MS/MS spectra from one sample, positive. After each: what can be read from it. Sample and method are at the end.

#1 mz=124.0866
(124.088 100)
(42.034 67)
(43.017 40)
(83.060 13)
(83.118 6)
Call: Likely formula C6H9N3 ([M+H]+, ion C6H10N3+). Estimated probability 0.96. RT 110.2 min.
Candidates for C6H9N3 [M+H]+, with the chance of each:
  3,3'-Iminobispropanenitrile, N#CCCNCCC#N, p=0.32
  2,4,6-trimethyl-1,3,5-triazine, Cc1nc(C)nc(C)n1, p=0.18
  Cyanomethine, Cc1cc(N)nc(C)n1, p=0.07
  not listed, p=0.43
Peak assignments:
  m/z 42.034 C2H4N+
  m/z 83.060 C4H7N2+
  m/z 124.088 C6H10N3+ precursor

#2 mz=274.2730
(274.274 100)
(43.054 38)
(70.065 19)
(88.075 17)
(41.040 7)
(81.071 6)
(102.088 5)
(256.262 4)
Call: Composition C16H36NO2+; not identified further. Estimated probability 1.00. RT 110.5 min.
Candidates, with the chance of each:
  Lauryldiethanolamine, CCCCCCCCCCCCN(CCO)CCO as [M+H]+, p=0.18
  Palmitic acid, CCCCCCCCCCCCCCCC(=O)O as [M+NH4]+, p=0.12
  not listed, p=0.70
Peak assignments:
  m/z 43.054 C3H7+
  m/z 70.065 C4H8N+
  m/z 81.071 C6H9+
  m/z 88.075 C4H10NO+
  m/z 256.262 C16H34NO+
  m/z 274.274 C16H36NO2+ precursor

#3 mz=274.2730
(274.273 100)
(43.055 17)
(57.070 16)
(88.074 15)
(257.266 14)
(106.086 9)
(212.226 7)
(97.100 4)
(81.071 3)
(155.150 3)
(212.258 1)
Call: Likely formula C16H35NO2 ([M+H]+, ion C16H36NO2+). Estimated probability 0.93. RT 111.2 min.
Candidates, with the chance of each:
  Lauryldiethanolamine, CCCCCCCCCCCCN(CCO)CCO as [M+H]+, p=0.38
  Palmitic acid, CCCCCCCCCCCCCCCC(=O)O as [M+NH4]+, p=0.06
  not listed, p=0.56
Peak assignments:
  m/z 43.055 C3H7+
  m/z 57.070 C4H9+
  m/z 81.071 C6H9+
  m/z 88.074 C4H10NO+
  m/z 97.100 C7H13+
  m/z 106.086 C4H12NO2+
  m/z 274.273 C16H36NO2+ precursor

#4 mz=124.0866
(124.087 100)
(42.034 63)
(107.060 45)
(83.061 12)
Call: Likely formula C6H9N3 ([M+H]+, ion C6H10N3+). Estimated probability 0.92. RT 111.3 min.
Candidates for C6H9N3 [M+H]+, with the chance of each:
  benzene-1,2,4-triamine, Nc1ccc(N)c(N)c1, p=0.26
  benzene-1,3,5-triamine, Nc1cc(N)cc(N)c1, p=0.11
  2,4-dimethylidene-1H-pyrimidin-6-amine, C=C1C=C(N)NC(=C)N1, p=0.06
  not listed, p=0.57
Peak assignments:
  m/z 42.034 C2H4N+
  m/z 83.061 C4H7N2+
  m/z 107.060 C6H7N2+
  m/z 124.087 C6H10N3+ precursor

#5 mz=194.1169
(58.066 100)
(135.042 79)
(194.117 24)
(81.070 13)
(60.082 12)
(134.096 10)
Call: Composition C11H16NO2+; not identified further. Estimated probability 1.00. RT 113.3 min.
Candidates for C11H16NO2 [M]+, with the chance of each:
  (4-carboxyphenyl)methyl-trimethylazanium, C[N+](C)(C)Cc1ccc(C(=O)O)cc1, p=0.30
  not listed, p=0.70
Peak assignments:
  m/z 58.066 C3H8N+
  m/z 60.082 C3H10N+
  m/z 81.070 C6H9+
  m/z 134.096 C9H12N+
  m/z 194.117 C11H16NO2+ precursor

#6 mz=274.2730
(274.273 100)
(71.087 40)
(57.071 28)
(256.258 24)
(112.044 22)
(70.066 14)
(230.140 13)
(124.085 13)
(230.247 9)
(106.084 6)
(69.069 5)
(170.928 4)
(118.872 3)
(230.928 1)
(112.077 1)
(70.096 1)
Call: Likely formula C16H35NO2 ([M+H]+, ion C16H36NO2+). Estimated probability 0.90. RT 114.2 min.
Candidates, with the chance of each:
  Lauryldiethanolamine, CCCCCCCCCCCCN(CCO)CCO as [M+H]+, p=0.29
  Methyl pentadecanoate, CCCCCCCCCCCCCCC(=O)OC as [M+NH4]+, p=0.06
  not listed, p=0.65
Peak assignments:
  m/z 57.071 C4H9+
  m/z 69.069 C5H9+
  m/z 70.066 C4H8N+
  m/z 71.087 C5H11+
  m/z 230.247 C14H32NO+
  m/z 274.273 C16H36NO2+ precursor

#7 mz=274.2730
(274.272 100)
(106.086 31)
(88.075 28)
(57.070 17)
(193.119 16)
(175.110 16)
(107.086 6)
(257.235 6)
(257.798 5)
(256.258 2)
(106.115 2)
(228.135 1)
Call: Composition C16H36NO2+; not identified further. Estimated probability 1.00. RT 114.8 min.
Candidates, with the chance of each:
  Palmitic acid, CCCCCCCCCCCCCCCC(=O)O as [M+NH4]+, p=0.30
  Lauryldiethanolamine, CCCCCCCCCCCCN(CCO)CCO as [M+H]+, p=0.12
  not listed, p=0.58
Peak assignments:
  m/z 57.070 C4H9+
  m/z 88.075 C4H10NO+
  m/z 106.086 C4H12NO2+
  m/z 107.086 C8H11+
  m/z 274.272 C16H36NO2+ precursor

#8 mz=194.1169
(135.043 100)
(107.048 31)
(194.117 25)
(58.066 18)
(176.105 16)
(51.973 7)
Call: Likely formula C11H15NO2 ([M+H]+, ion C11H16NO2+). Estimated probability 0.90. RT 122.3 min.
Candidates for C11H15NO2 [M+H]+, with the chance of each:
  Butyl 4-aminobenzoate, CCCCOC(=O)c1ccc(N)cc1, p=0.30
  not listed, p=0.70
Peak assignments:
  m/z 58.066 C3H8N+
  m/z 107.048 C7H7O+
  m/z 135.043 C8H7O2+
  m/z 194.117 C11H16NO2+ precursor

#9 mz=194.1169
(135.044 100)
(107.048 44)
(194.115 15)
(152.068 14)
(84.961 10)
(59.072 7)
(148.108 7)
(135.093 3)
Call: Composition C11H16NO2+; not identified further. Estimated probability 0.92. RT 123.0 min.
Peak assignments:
  m/z 107.048 C7H7O+
  m/z 135.044 C8H7O2+

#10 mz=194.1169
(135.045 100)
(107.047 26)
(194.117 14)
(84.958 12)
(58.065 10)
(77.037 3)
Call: Composition C11H16NO2+; not identified further. Estimated probability 1.00. RT 124.9 min.
Candidates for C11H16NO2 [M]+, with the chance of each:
  (4-carboxyphenyl)methyl-trimethylazanium, C[N+](C)(C)Cc1ccc(C(=O)O)cc1, p=0.32
  (3-carboxyphenyl)methyl-trimethylazanium, C[N+](C)(C)Cc1cccc(C(=O)O)c1, p=0.05
  not listed, p=0.63
Peak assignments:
  m/z 58.065 C3H8N+
  m/z 135.045 C8H7O2+
  m/z 194.117 C11H16NO2+ precursor

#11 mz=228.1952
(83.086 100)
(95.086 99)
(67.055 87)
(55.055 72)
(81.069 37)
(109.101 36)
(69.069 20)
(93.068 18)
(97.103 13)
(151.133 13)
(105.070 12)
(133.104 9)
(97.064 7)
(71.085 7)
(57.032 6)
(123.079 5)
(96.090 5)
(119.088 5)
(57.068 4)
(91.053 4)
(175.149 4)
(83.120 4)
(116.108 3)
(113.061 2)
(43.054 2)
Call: Composition C13H26NO2+; not identified further. Estimated probability 1.00. RT 127.0 min.
Peak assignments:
  m/z 55.055 C4H7+
  m/z 67.055 C5H7+
  m/z 69.069 C5H9+
  m/z 71.085 C5H11+
  m/z 81.069 C6H9+
  m/z 83.086 C6H11+
  m/z 91.053 C7H7+
  m/z 95.086 C7H11+
  m/z 97.064 C6H9O+
  m/z 105.070 C8H9+
  m/z 109.101 C8H13+
  m/z 175.149 C13H19+

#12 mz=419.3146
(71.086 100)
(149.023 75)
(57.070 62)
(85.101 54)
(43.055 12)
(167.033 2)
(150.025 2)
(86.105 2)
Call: Putatively Bis(3,5,5-trimethylhexyl) phthalate (C26H42O4, [M+H]+): CC(CCOC(=O)c1ccccc1C(=O)OCCC(C)CC(C)(C)C)CC(C)(C)C Isomers are not excluded. RT 127.1 min.
Peak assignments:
  m/z 43.055 C3H7+
  m/z 57.070 C4H9+
  m/z 71.086 C5H11+
  m/z 85.101 C6H13+
  m/z 149.023 C8H5O3+
  m/z 167.033 C8H7O4+

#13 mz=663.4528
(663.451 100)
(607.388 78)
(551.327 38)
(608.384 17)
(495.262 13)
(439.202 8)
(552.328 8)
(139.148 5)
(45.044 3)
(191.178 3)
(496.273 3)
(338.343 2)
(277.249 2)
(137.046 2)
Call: [M+H]+ of C42H63O4P. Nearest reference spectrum Tris(2,4-di-tert-butylphenyl)phosphate, CC(C)(C)c1ccc(OP(=O)(Oc2ccc(C(C)(C)C)cc2C(C)(C)C)Oc2ccc(C(C)(C)C)cc2C(C)(C)C)c(C(C)(C)C)c1; the fit is partial, so an isomer is as likely. RT 127.2 min.
Peak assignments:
  m/z 439.202 C26H32O4P+
  m/z 551.327 C34H48O4P+
  m/z 607.388 C38H56O4P+
  m/z 663.451 C42H64O4P+ precursor

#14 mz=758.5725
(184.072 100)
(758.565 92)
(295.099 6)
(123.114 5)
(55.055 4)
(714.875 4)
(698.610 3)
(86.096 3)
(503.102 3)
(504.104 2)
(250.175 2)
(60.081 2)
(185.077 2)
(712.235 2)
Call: PC 34:2, C42H80NO8P, [M+H]+; phosphatidylcholine by its class-specific fragments. Sum composition; the individual chains are not resolved. RT 127.3 min.
Peak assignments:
  m/z 184.072 C5H15NO4P+
  m/z 758.565 C42H81NO8P+ precursor

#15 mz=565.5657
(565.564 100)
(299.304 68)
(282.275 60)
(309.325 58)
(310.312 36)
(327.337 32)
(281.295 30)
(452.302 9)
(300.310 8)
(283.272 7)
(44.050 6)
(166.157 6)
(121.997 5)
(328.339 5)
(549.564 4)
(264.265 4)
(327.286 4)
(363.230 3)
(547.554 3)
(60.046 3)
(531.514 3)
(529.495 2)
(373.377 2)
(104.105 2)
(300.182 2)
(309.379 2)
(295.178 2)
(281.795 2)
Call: Likely formula C36H72N2O2 ([M+H]+, ion C36H73N2O2+). Estimated probability 0.95. RT 127.4 min.
Candidates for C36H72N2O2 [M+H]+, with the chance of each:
  N-[2-(hexadecanoylamino)ethyl]octadecanamide, CCCCCCCCCCCCCCCCCC(=O)NCCNC(=O)CCCCCCCCCCCCCCC, p=0.54
  not listed, p=0.46
Peak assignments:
  m/z 44.050 C2H6N+
  m/z 281.295 C18H37N2+
  m/z 299.304 C18H39N2O+
  m/z 309.325 C20H41N2+
  m/z 310.312 C20H40NO+
  m/z 327.337 C20H43N2O+
  m/z 547.554 C36H71N2O+
  m/z 565.564 C36H73N2O2+ precursor

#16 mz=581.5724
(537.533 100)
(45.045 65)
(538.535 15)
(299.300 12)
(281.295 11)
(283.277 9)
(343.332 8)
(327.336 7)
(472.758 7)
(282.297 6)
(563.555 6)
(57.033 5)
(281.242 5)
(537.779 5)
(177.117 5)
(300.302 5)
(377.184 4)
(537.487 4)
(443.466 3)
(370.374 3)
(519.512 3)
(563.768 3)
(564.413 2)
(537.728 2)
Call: Unknown. RT 127.4 min.

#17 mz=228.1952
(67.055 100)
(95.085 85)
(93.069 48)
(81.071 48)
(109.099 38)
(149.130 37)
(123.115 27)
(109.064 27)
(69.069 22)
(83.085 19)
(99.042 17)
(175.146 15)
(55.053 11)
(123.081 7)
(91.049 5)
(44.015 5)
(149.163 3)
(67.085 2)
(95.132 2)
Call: Composition C13H26NO2+; not identified further. Estimated probability 1.00. RT 127.5 min.
Peak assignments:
  m/z 55.053 C4H7+
  m/z 67.055 C5H7+
  m/z 69.069 C5H9+
  m/z 81.071 C6H9+
  m/z 83.085 C6H11+
  m/z 93.069 C7H9+
  m/z 95.085 C7H11+
  m/z 109.064 C7H9O+
  m/z 123.081 C8H11O+

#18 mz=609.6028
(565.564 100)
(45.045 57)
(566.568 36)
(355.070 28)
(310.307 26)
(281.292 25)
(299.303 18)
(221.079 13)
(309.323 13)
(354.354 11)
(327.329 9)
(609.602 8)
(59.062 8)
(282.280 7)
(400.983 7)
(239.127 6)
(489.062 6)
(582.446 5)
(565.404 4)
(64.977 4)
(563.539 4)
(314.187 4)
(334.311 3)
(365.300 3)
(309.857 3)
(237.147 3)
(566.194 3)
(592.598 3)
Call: Unassigned. RT 127.5 min.

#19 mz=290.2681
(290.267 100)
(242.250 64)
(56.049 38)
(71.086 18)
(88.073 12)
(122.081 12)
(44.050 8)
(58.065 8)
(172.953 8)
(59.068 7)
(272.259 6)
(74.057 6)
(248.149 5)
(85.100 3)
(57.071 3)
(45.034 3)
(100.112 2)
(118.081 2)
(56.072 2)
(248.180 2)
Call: Composition C16H36NO3+; not identified further. Estimated probability 0.99. RT 127.6 min.
Candidates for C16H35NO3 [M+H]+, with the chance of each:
  N,N-bis(2-hydroxyethyl)dodecan-1-amine oxide, CCCCCCCCCCCC[N+]([O-])(CCO)CCO, p=0.52
  not listed, p=0.48
Peak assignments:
  m/z 44.050 C2H6N+
  m/z 45.034 C2H5O+
  m/z 56.049 C3H6N+
  m/z 57.071 C4H9+
  m/z 58.065 C3H8N+
  m/z 71.086 C5H11+
  m/z 85.100 C6H13+
  m/z 122.081 C4H12NO3+
  m/z 242.250 C15H32NO+
  m/z 272.259 C16H34NO2+
  m/z 290.267 C16H36NO3+ precursor

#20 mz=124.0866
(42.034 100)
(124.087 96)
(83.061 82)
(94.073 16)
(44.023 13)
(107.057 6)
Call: Composition C6H10N3+; not identified further. Estimated probability 1.00. RT 127.6 min.
Peak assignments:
  m/z 42.034 C2H4N+
  m/z 83.061 C4H7N2+
  m/z 124.087 C6H10N3+ precursor

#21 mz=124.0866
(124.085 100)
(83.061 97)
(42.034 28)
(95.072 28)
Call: Composition C6H10N3+; not identified further. Estimated probability 1.00. RT 127.6 min.
Peak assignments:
  m/z 42.034 C2H4N+
  m/z 83.061 C4H7N2+
  m/z 124.085 C6H10N3+ precursor

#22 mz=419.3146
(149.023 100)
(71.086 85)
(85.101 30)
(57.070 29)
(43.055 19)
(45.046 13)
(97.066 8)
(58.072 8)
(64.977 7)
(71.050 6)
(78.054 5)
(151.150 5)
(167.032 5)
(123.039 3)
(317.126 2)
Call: Level 2: Bis(3,5,5-trimethylhexyl) phthalate | C26H42O4 | [M+H]+ | CC(CCOC(=O)c1ccccc1C(=O)OCCC(C)CC(C)(C)C)CC(C)(C)C No standard was run, so an isomer is possible. RT 127.7 min.
Peak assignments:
  m/z 43.055 C3H7+
  m/z 57.070 C4H9+
  m/z 71.086 C5H11+
  m/z 85.101 C6H13+
  m/z 149.023 C8H5O3+

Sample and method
Organism: Homo sapiens
Acquired on: 6545 Q-TOF LC/MS
Study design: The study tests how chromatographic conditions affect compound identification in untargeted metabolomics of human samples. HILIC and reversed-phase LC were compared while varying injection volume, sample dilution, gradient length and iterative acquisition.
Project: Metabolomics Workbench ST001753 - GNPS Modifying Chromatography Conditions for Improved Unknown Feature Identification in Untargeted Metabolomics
Keywords: GNPS
